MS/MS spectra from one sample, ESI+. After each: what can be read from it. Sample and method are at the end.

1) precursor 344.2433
strong (>30%): 295.1899 [C17H27O4+ (CH7NO lost)] 277.1797 [C17H25O3+ (CH9NO2 lost)] 137.0597 [C8H9O2+]
medium (5-30%): 249.1842 [C16H25O2+ (C2H9NO3 lost)] 231.1741 [C16H23O+ (C2H11NO4 lost)] 203.1796 [C15H23+ (C3H11NO5 lost)] 129.0548 [C6H9O3+] 111.0440 [C6H7O2+] 85.0285 [C4H5O2+]
weak (<5%): 213.1643 179.1072 175.1124 161.0959 149.1327 147.1170 135.1173 121.1015 109.1014 105.0702 95.0856 93.0702 81.0701 [C6H9+]
-> Likely formula C18H30O5 ([M+NH4]+, ion C18H34NO5+). Retention time: 8.9 min.
Structure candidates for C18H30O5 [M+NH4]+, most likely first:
11-(2-methoxy-3,4-dimethyl-5-oxofuran-2-yl)undecanoic acid, COC1(CCCCCCCCCCC(=O)O)OC(=O)C(C)=C1C, p=21%
COC(=O)CCCCCCCCCCC1(O)OC(=O)C(C)=C1C, p=5%
methyl 13-oxo-13-(2-oxooxolan-3-yl)tridecanoate, COC(=O)CCCCCCCCCCCC(=O)C1CCOC1=O, p=4%
not listed, p=70%

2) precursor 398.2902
strong (>30%): 189.1276 [C13H17O+] 167.1069 [C10H15O2+] 147.1170 [C11H15+] 131.0856 [C10H11+] 121.1013 [C9H13+] 119.0856 [C9H11+] 105.0699 [C8H9+] 95.0856 [C7H11+] 93.0700 [C7H9+] 91.0544 [C7H7+] 81.0701 [C6H9+] 79.0546 [C6H7+]
medium (5-30%): 327.2315 [C22H31O2+ (H9NO3 lost)] 185.1174 [C10H17O3+] 171.1169 [C13H15+] 161.1325 [C12H17+] 149.0959 [C10H13O+] 145.1011 [C11H13+] 133.1015 [C10H13+] 129.0699 [C10H9+] 117.0700 [C9H9+] 107.0854 [C8H11+]
-> The ion is C22H40NO5+. Retention time: 8.8 min.

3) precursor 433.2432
strong (>30%): 215.1280 [C11H19O4+] 201.1122 [C10H17O4+] 161.0809 [C7H13O4+] 143.0704 [C7H11O3+] 129.0547 [C6H9O3+] 111.0441 [C6H7O2+]
medium (5-30%): 183.1017 [C10H15O3+] 147.0652 [C6H11O4+] 115.0754 [C6H11O2+] 101.0598 [C5H9O2+] 83.0493 [C5H7O+]
weak (<5%): 97.0648 [C6H9O+]
-> Likely formula C21H36O9 ([M+H]+, ion C21H37O9+). Retention time: 8.8 min.

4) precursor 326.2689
strong (>30%): 308.2582 [C19H34NO2+ (H2O lost)] 181.1588 [C12H21O+ (C7H15NO2 lost)] 82.0653 [C5H8N+]
medium (5-30%): 290.2478 [C19H32NO+ (2 H2O lost)] 205.1589 112.0757 [C6H10NO+] 110.0601 [C6H8NO+] 97.1012 [C7H13+] 94.0652 [C6H8N+] 93.0699 [C7H9+] 83.0857 [C6H11+] 81.0701 [C6H9+] 80.0497 [C5H6N+]
weak (<5%): 278.2482 [C18H32NO+ (CH4O2 lost)] 272.2373 119.0855 [C9H11+] 107.0855 105.0699 95.0856 [C7H11+] 95.0492 [C6H7O+] 91.0543
-> The ion is C19H36NO3+. Retention time: 8.8 min.

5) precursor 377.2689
strong (>30%): 377.2697 [C23H37O4+ precursor]
medium (5-30%): 359.2587 [C23H35O3+ (H2O lost)] 317.1970 144.0809 121.1013 [C9H13+] 119.0859 [C9H11+] 107.0858 [C8H11+] 95.0856 [C7H11+] 93.0701 [C7H9+] 91.0543 [C7H7+] 81.0702 [C6H9+]
weak (<5%): 359.2207 161.0963 [C11H13O+] 157.1014 [C12H13+] 145.1015 [C11H13+] 135.0808 [C9H11O+] 133.1012 [C10H13+] 131.0856 [C10H11+] 123.0805 [C8H11O+] 117.0698 [C9H9+] 105.0699 [C8H9+] 79.0546 [C6H7+]
-> The ion is C23H37O4+. Retention time: 8.7 min.

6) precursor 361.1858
strong (>30%): 215.1280 [C11H19O4+ (C6H10O4 lost)] 201.1121 [C10H17O4+ (C7H12O4 lost)] 161.0809 [C7H13O4+] 143.0703 [C7H11O3+] 129.0546 [C6H9O3+] 115.0754 [C6H11O2+] 111.0441 [C6H7O2+]
medium (5-30%): 183.1017 [C10H15O3+ (C7H14O5 lost)] 147.0652 [C6H11O4+] 101.0597 [C5H9O2+] 97.0648 [C6H9O+] 83.0493 [C5H7O+]
weak (<5%): 131.0855 129.0185 95.0856 91.0542 81.0703
-> Likely formula C17H28O8 ([M+H]+, ion C17H29O8+). Retention time: 8.8 min.

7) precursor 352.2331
strong (>30%): 173.0809 [C8H13O4+ (C8H21NO3 lost)] 129.0546 [C6H9O3+]
medium (5-30%): 189.1485 [C10H21O3+ (C6H13NO4 lost)] 101.0961 [C6H13O+] 101.0597 [C5H9O2+] 99.0441 [C5H7O2+]
weak (<5%): 89.0598
-> Likely formula C16H30O7 ([M+NH4]+, ion C16H34NO7+). Retention time: 8.7 min.
Structure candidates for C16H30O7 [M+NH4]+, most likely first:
CCCCOCCOCCOCCOC(=O)CCCC(=O)OC (in silico), p=18%
not listed, p=82%

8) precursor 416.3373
strong (>30%): 416.3374 [C23H46NO5+ precursor] 85.0286 [C4H5O2+]
medium (5-30%): 339.2532 [C20H35O4+ (C3H11NO lost)] 256.1332
weak (<5%): 237.2214 224.1072 219.2109 182.0965 144.1019
-> acylcarnitine; CAR 16:0;O; C23H45NO5; [M+H]+. Retention time: 8.7 min.

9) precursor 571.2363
strong (>30%): 571.2358 [C25H40NaO13+ precursor]
medium (5-30%): 485.1993 [C21H34NaO11+ (C4H6O2 lost)] 467.1894 399.1629 [C17H28NaO9+ (C8H12O4 lost)] 381.1524 [C17H26NaO8+ (C8H14O5 lost)] 367.1368 [C16H24NaO8+] 313.1254 [C13H22NaO7+] 299.1100 [C12H20NaO7+] 295.1149 [C13H20NaO6+] 281.0995 [C12H18NaO6+] 227.0892 [C9H16NaO5+] 209.0785 [C9H14NaO4+] 195.0628 [C8H12NaO4+]
weak (<5%): 385.1464 [C16H26NaO9+ (C9H14O4 lost)] 268.2062 213.0734 [C8H14NaO5+] 144.0809 127.0362 [C4H8NaO3+] 109.0260
-> Likely formula C25H40O13 ([M+Na]+, ion C25H40NaO13+). Retention time: 8.6 min.
Structure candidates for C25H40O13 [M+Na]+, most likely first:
COC(=O)CC(C)OC(=O)CC(C)OC(=O)CC(C)OC(=O)CC(C)OC(=O)CC(C)OC(=O)CC(C)O (in silico), p=8%
CCC(O)C(=O)OC(CC)C(=O)OC(CC)C(=O)OC(CC)C(=O)OC(CC)C(=O)OC(CC)C(=O)OC, p=5%
not listed, p=87%

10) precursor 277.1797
strong (>30%): 137.0595 [C8H9O2+ (C9H16O lost)]
medium (5-30%): 277.1792 [C17H25O3+ precursor] 231.1741 [C16H23O+ (CH2O2 lost)] 203.1793 [C15H23+ (C2H2O3 lost)] 161.0959 [C11H13O+ (C6H12O2 lost)] 147.1166 [C11H15+ (C6H10O3 lost)] 111.0439 [C6H7O2+ (C11H18O lost)] 109.0647 [C7H9O+ (C10H16O2 lost)] 81.0699 [C6H9+ (C11H16O3 lost)]
weak (<5%): 249.1845 213.1636 175.1116 [C12H15O+ (C5H10O2 lost)] 163.1116 151.0751 149.0959 135.1167 133.1011 125.0596 121.1010 119.0854 107.0854 95.0854
-> The ion is C17H25O3+. Retention time: 8.9 min.

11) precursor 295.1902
strong (>30%): 137.0594 [C8H9O2+ (C9H18O2 lost)]
medium (5-30%): 295.1895 [C17H27O4+ precursor] 277.1790 [C17H25O3+ (H2O lost)] 249.1843 [C16H25O2+ (CH2O2 lost)] 231.1740 [C16H23O+ (CH2O2 + H2O lost)] 203.1791 [C15H23+ (C2H4O4 lost)] 161.0958 [C11H13O+ (C6H14O3 lost)] 147.1165 [C11H15+ (C6H12O4 lost)] 111.0438 [C6H7O2+ (C11H20O2 lost)] 81.0698 [C6H9+]
weak (<5%): 213.1634 179.1063 175.1114 [C12H15O+ (C5H12O3 lost)] 163.1114 151.0750 149.0958 135.1167 [C10H15+ (C7H12O4 lost)] 133.1010 125.0595 121.1009 109.0646 [C7H9O+ (C10H18O3 lost)] 95.0853
-> The ion is C17H27O4+. Retention time: 8.9 min.

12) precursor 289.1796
strong (>30%): 289.1796 [C18H25O3+ precursor] 137.0598 [C8H9O2+ (C10H16O lost)]
medium (5-30%): 271.1691 [C18H23O2+ (H2O lost)] 253.1587 [C18H21O+ (2 H2O lost)] 235.1482 [C18H19+ (3 H2O lost)] 225.1639 [C17H21+ (CH2O2 + H2O lost)] 205.1224 [C13H17O2+ (C5H8O lost)] 187.1118 [C13H15O+ (C5H10O2 lost)] 175.1118 [C12H15O+ (C6H10O2 lost)] 159.1169 [C12H15+ (C6H10O3 lost)] 147.1168 [C11H15+ (C7H10O3 lost)] 145.1012 [C11H13+ (C7H12O3 lost)] 135.0804 [C9H11O+ (C9H14O2 lost)] 131.0855 [C10H11+ (C8H14O3 lost)] 119.0856 [C9H11+ (C9H14O3 lost)] 109.0649 [C7H9O+ (C11H16O2 lost)] 107.0856 [C8H11+ (C10H14O3 lost)] 105.0699 [C8H9+ (C10H16O3 lost)] 97.0648 [C6H9O+ (C12H16O2 lost)] 93.0699 [C7H9+ (C11H16O3 lost)] 81.0700 [C6H9+] 79.0544 [C6H7+]
-> The ion is C18H25O3+. Retention time: 9.1 min.

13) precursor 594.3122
strong (>30%): 373.1859 [C18H29O8+] 245.1384 [C12H21O5+] 187.0965 [C9H15O4+] 111.0441 [C6H7O2+]
medium (5-30%): 559.2753 [C27H43O12+ (H2O + NH3 lost)] 431.2278 [C21H35O9+ (C6H13NO4 lost)] 227.1279 [C12H19O4+] 169.0860 [C9H13O3+] 129.0546 [C6H9O3+] 101.0597 [C5H9O2+] 83.0492 [C5H7O+]
weak (<5%): 501.2335 147.0652
-> Likely formula C27H44O13 ([M+NH4]+, ion C27H48NO13+). Retention time: 8.6 min.

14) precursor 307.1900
strong (>30%): 289.1794 [C18H25O3+ (H2O lost)] 253.1585 [C18H21O+ (3 H2O lost)] 205.1223 [C13H17O2+ (C5H10O2 lost)] 137.0597 [C8H9O2+ (C10H18O2 lost)]
medium (5-30%): 271.1689 [C18H23O2+ (2 H2O lost)] 243.1742 [C17H23O+ (CH2O2 + H2O lost)] 235.1481 [C18H19+ (H8O4 lost)] 225.1637 [C17H21+ (CH6O4 lost)] 187.1116 [C13H15O+ (C5H12O3 lost)] 175.1117 [C12H15O+ (C6H12O3 lost)] 161.0961 [C11H13O+ (C7H14O3 lost)] 159.1168 [C12H15+ (C6H12O4 lost)] 147.1168 [C11H15+ (C7H12O4 lost)] 145.1012 [C11H13+ (C7H14O4 lost)] 135.0804 [C9H11O+ (C9H16O3 lost)] 131.0855 [C10H11+ (C8H16O4 lost)] 119.0855 [C9H11+ (C9H16O4 lost)] 109.0648 [C7H9O+ (C11H18O3 lost)] 97.0648 [C6H9O+] 93.0699 [C7H9+] 81.0700 [C6H9+] 79.0544 [C6H7+]
-> The ion is C18H27O4+. Retention time: 9.1 min.

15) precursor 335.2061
strong (>30%): 173.0810 [C8H13O4+ (C8H18O3 lost)] 129.0546 [C6H9O3+] 101.0598 [C5H9O2+] 99.0441 [C5H7O2+]
medium (5-30%): 144.0808 101.0962 [C6H13O+] 89.0598 [C4H9O2+]
weak (<5%): 317.2104 299.2001 189.1487 [C10H21O3+ (C6H10O4 lost)] 157.1012 145.1014 135.0805 133.1015 131.0853 119.0856 107.0857 105.0699 95.0857 93.0699 83.0857 [C6H11+] 81.0701
-> Likely formula C16H30O7 ([M+H]+, ion C16H31O7+). Retention time: 8.7 min.
Structure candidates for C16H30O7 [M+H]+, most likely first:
CCCCOCCOCCOCCOC(=O)CCCC(=O)OC (in silico), p=15%
not listed, p=85%

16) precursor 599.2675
strong (>30%): 599.2679 [C27H44NaO13+ precursor]
medium (5-30%): 453.2096 [C21H34NaO9+ (C6H10O4 lost)] 413.1784 [C18H30NaO9+ (C9H14O4 lost)] 395.1678 [C18H28NaO8+] 355.1367 [C15H24NaO8+] 267.1201 [C12H20NaO5+] 245.1383 [C12H21O5+] 227.0892 [C9H16NaO5+] 209.0785 [C9H14NaO4+] 187.0966 [C9H15O4+] 169.0472 [C6H10NaO4+] 111.0441 [C6H7O2+]
weak (<5%): 373.1855 227.1246 [C10H20NaO4+] 191.0679 [C9H12NaO3+] 169.0860 [C9H13O3+] 147.0651 129.0546 [C6H9O3+] 125.0961 [C8H13O+] 101.0597 [C5H9O2+] 97.1012 [C7H13+] 83.0493 [C5H7O+]
-> Likely formula C27H44O13 ([M+Na]+, ion C27H44NaO13+). Retention time: 8.6 min.

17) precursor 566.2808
strong (>30%): 169.0861 [C9H13O3+] 155.0704 [C8H11O3+] 87.0442 [C4H7O2+] 83.0493 [C5H7O+]
medium (5-30%): 359.1702 [C17H27O8+] 345.1541 [C16H25O8+] 277.1278 [C12H21O7+] 273.1333 [C13H21O6+] 259.1175 [C12H19O6+] 255.1228 [C13H19O5+] 241.1075 [C12H17O5+] 191.0915 [C8H15O5+] 187.0968 [C9H15O4+] 173.0810 [C8H13O4+] 105.0547 [C4H9O3+] 101.0598 [C5H9O2+]
weak (<5%): 447.3475 377.1804 363.1656 [C16H27O9+] 291.1437 205.1069
-> Likely formula C25H40O13 ([M+NH4]+, ion C25H44NO13+). Retention time: 8.6 min.

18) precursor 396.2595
strong (>30%): 173.0810 [C8H13O4+]
medium (5-30%): 147.0804 [C10H11O+] 145.1223 [C8H17O2+] 129.0547 [C6H9O3+] 119.0856 [C9H11+] 101.0598 [C5H9O2+] 99.0441 [C5H7O2+] 93.0701 [C7H9+] 91.0543 [C7H7+] 89.0599 [C4H9O2+] 88.0216
weak (<5%): 379.2486 189.1486 147.1170 [C11H15+] 144.0810 135.0806 117.0699 [C9H9+] 107.0853 105.0700 [C8H9+] 95.0856 81.0701 79.0542
-> Likely formula C18H34O8 ([M+NH4]+, ion C18H38NO8+). Retention time: 8.7 min.
Structure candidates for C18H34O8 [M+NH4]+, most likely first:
CCCCOCCOCCOCCOCCOC(=O)CCCC(=O)OC (in silico), p=19%
not listed, p=81%

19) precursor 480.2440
strong (>30%): 155.0703 [C8H11O3+] 87.0442 [C4H7O2+]
medium (5-30%): 291.1436 [C13H23O7+ (C8H15NO4 lost)] 259.1176 [C12H19O6+] 241.1071 [C12H17O5+] 205.1072 [C9H17O5+] 191.0914 [C8H15O5+] 187.0966 [C9H15O4+] 173.0810 [C8H13O4+] 119.0704 [C5H11O3+] 101.0598 [C5H9O2+]
weak (<5%): 447.3469 377.1804 345.1547 273.1332 105.0547
-> Likely formula C21H34O11 ([M+NH4]+, ion C21H38NO11+). Class: Carboxylic acids and derivatives. Retention time: 8.5 min.
Structure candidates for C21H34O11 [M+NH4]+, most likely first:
COC(=O)CC(C)OC(=O)CC(C)OC(=O)CC(C)OC(=O)CC(C)OC(=O)CC(C)O (in silico), p=18%
not listed, p=82%

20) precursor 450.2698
strong (>30%): 273.1697 [C14H25O5+ (C7H15NO4 lost)] 215.1280 [C11H19O4+] 183.1018 [C10H15O3+] 161.0811 [C7H13O4+] 143.0704 [C7H11O3+] 129.0547 [C6H9O3+] 111.0441 [C6H7O2+]
medium (5-30%): 450.2669 [C21H40NO9+ precursor] 361.1844 [C17H29O8+ (C4H11NO lost)] 262.1229 255.1600 [C14H23O4+ (C7H17NO5 lost)] 201.1121 [C10H17O4+] 147.0651 [C6H11O4+] 144.0811 126.0221 115.0755 [C6H11O2+] 101.0597 [C5H9O2+] 97.0648 [C6H9O+] 93.0701 [C7H9+] 88.0215 83.0492 [C5H7O+] 81.0701 [C6H9+]
-> Likely formula C21H36O9 ([M+NH4]+, ion C21H40NO9+). Retention time: 9.0 min.

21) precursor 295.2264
strong (>30%): 295.2257 [C18H31O3+ precursor] 277.2159 [C18H29O2+ (H2O lost)]
medium (5-30%): 165.1275 [C11H17O+ (C7H14O2 lost)] 151.1119 [C10H15O+ (C8H16O2 lost)] 137.0961 [C9H13O+ (C9H18O2 lost)] 137.0598 [C8H9O2+ (C10H22O lost)] 135.1168 [C10H15+ (C8H16O3 lost)] 133.1013 [C10H13+ (C8H18O3 lost)] 121.1012 [C9H13+ (C9H18O3 lost)] 109.1012 [C8H13+ (C10H18O3 lost)] 107.0855 [C8H11+ (C10H20O3 lost)] 99.0805 [C6H11O+ (C12H20O2 lost)] 95.0855 [C7H11+] 95.0492 [C6H7O+] 93.0699 [C7H9+] 81.0701 [C6H9+] 79.0544 [C6H7+]
weak (<5%): 221.1536 [C14H21O2+ (C4H10O lost)] 179.1430 [C12H19O+ (C6H12O2 lost)] 161.1327 [C12H17+ (C6H14O3 lost)] 119.0856 [C9H11+ (C9H20O3 lost)] 91.0543 [C7H7+]
-> The ion is C18H31O3+. Retention time: 9.0 min.

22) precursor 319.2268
strong (>30%): 319.2266 [C20H31O3+ precursor] 301.2152 [C20H29O2+ (H2O lost)] 283.2056 [C20H27O+ (2 H2O lost)] 171.1165 [C13H15+ (C7H16O3 lost)] 165.0481 149.1327 [C11H17+ (C9H14O3 lost)] 137.0597 [C8H9O2+ (C12H22O lost)] 131.0855 [C10H11+ (C10H20O3 lost)] 121.1012 [C9H13+ (C11H18O3 lost)] 119.0856 [C9H11+] 117.0701 [C9H9+] 109.0649 [C7H9O+] 107.0856 [C8H11+] 105.0699 [C8H9+] 95.0856 [C7H11+] 93.0699 [C7H9+] 91.0543 [C7H7+] 81.0700 [C6H9+] 79.0544 [C6H7+]
medium (5-30%): 157.1013 [C12H13+ (C8H18O3 lost)] 143.0856 [C11H11+ (C9H20O3 lost)] 107.0491 [C7H7O+]
-> The ion is C20H31O3+. Retention time: 8.6 min.

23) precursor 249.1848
strong (>30%): 137.0598 [C8H9O2+ (C8H16 lost)]
medium (5-30%): 249.1848 [C16H25O2+ precursor] 231.1744 [C16H23O+ (H2O lost)] 221.1902 [C15H25O+ (CO lost)] 213.1638 [C16H21+ (2 H2O lost)] 203.1796 [C15H23+ (CH2O2 lost)] 175.1119 [C12H15O+ (C4H10O lost)] 161.1326 [C12H17+ (C4H8O2 lost)] 161.0963 [C11H13O+ (C5H12O lost)] 147.1168 [C11H15+ (C5H10O2 lost)] 135.1168 [C10H15+ (C6H10O2 lost)] 133.1012 [C10H13+ (C6H12O2 lost)] 121.1012 [C9H13+ (C7H12O2 lost)] 111.0441 [C6H7O2+ (C10H18 lost)] 109.0649 [C7H9O+ (C9H16O lost)] 107.0856 [C8H11+ (C8H14O2 lost)] 95.0856 [C7H11+ (C9H14O2 lost)] 81.0700 [C6H9+ (C10H16O2 lost)]
weak (<5%): 163.1118 [C11H15O+ (C5H10O lost)] 135.0805 [C9H11O+ (C7H14O lost)] 125.0599 [C7H9O2+ (C9H16 lost)] 109.1012 [C8H13+ (C8H12O2 lost)]
-> The ion is C16H25O2+. Retention time: 8.9 min.

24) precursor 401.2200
strong (>30%): 201.1122 [C10H17O4+] 183.1018 [C10H15O3+] 147.0654 [C6H11O4+] 129.0547 [C6H9O3+] 111.0441 [C6H7O2+] 101.0598 [C5H9O2+]
medium (5-30%): 366.2649 255.1594 [C14H23O4+ (C6H10O4 lost)] 185.1153 148.0041 144.0808 137.0598 [C8H9O2+] 119.0859 [C9H11+] 109.0648 [C7H9O+] 107.0855 [C8H11+] 105.0695 [C8H9+] 95.0856 [C7H11+] 93.0699 [C7H9+] 88.0395 83.0493 [C5H7O+] 81.0700 [C6H9+] 79.0545 [C6H7+]
-> The ion is C20H33O8+. Retention time: 8.8 min.

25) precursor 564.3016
strong (>30%): 201.1122 [C10H17O4+] 147.0652 [C6H11O4+] 129.0547 [C6H9O3+] 111.0441 [C6H7O2+]
medium (5-30%): 401.2172 [C20H33O8+ (C6H13NO4 lost)] 329.1594 [C16H25O7+] 183.1017 [C10H15O3+] 101.0598 [C5H9O2+]
weak (<5%): 529.2639 [C26H41O11+ (H2O + NH3 lost)] 383.2069 347.1703 311.1485 255.1589 83.0493
-> Likely formula C26H42O12 ([M+NH4]+, ion C26H46NO12+). Retention time: 8.8 min.
Structure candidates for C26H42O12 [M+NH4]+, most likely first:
O=C(O)CCCCC(=O)OCCCCOC(=O)CCCCC(=O)OCCCCOC(=O)CCCCC(=O)O (in silico), p=18%
not listed, p=82%

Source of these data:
Source given for the study: environmental samples
Instrument: Q Exactive
Extract: solid-phase extraction (PPL)
Setting: coral reef, Moorea
Material: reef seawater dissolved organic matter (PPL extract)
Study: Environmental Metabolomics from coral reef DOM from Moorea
